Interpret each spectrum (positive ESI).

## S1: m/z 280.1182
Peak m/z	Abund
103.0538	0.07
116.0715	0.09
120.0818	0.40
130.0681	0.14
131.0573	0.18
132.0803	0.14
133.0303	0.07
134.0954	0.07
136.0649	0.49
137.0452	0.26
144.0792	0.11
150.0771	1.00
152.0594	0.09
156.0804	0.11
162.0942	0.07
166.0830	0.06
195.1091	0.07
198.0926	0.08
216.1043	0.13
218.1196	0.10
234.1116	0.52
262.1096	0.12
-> Ion formula C14H18NO5+; adduct and structure open. This ion alone may not settle the call. RT 0.5 min.
Annotated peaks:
- 103.0538: C8H7+
- 116.0715: C5H10NO2+
- 120.0818: C8H10N+
- 132.0803: C9H10N+
- 137.0452: C4H9O5+
- 150.0771: C5H12NO4+
- 156.0804: C11H10N+
- 234.1116: C13H16NO3+ loss of CH2O2

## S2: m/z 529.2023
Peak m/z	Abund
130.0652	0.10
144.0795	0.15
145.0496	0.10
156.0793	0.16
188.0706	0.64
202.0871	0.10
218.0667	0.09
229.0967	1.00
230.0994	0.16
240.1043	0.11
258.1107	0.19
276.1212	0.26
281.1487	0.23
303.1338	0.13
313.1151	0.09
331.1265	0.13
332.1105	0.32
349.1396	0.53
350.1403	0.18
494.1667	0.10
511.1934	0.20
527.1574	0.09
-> C23H33N2O12+; most likely C23H32N2O12 as [M+H]+. No structure assigned. RT 0.6 min.
Annotated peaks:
- 130.0652: C9H8N+
- 145.0496: C6H9O4+
- 188.0706: C11H10NO2+
- 202.0871: C12H12NO2+
- 218.0667: C8H12NO6+
- 229.0967: C13H13N2O2+
- 258.1107: C12H18O6+•
- 281.1487: C14H21N2O4+
- 303.1338: C16H19N2O4+
- 331.1265: C14H21NO8+•
- 332.1105: C14H20O9+•
- 349.1396: C17H21N2O6+
- 494.1667: C23H28NO11+ loss of H2O + NH3
- 511.1934: C23H31N2O11+ loss of H2O

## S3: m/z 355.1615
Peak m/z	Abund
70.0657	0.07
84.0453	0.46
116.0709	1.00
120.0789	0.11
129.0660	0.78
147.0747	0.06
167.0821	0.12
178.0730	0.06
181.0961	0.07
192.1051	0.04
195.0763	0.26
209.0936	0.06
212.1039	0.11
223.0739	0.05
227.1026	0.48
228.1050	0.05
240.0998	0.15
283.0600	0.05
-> C15H23N4O6+; most likely C15H22N4O6 as [M+H]+. No structure assigned. RT 0.6 min.
Annotated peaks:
- 70.0657: C4H8N+
- 84.0453: C4H6NO+
- 116.0709: C5H10NO2+
- 129.0660: C5H9N2O2+
- 167.0821: C8H11N2O2+
- 195.0763: C9H11N2O3+
- 212.1039: C9H14N3O3+
- 227.1026: C10H15N2O4+
Candidates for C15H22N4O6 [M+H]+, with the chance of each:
- NC(=O)CCC(NC(=O)C1CCC(=O)N1)C(=O)N1CCCC1C(=O)O (in silico) (0.17)
- none of these (0.83)

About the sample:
Source given for the study: food metagenome
Instrument: maXis
Sample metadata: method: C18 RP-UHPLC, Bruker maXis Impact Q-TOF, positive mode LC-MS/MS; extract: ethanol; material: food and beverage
Title: Global Foodomics dataset 3500
Keywords: food
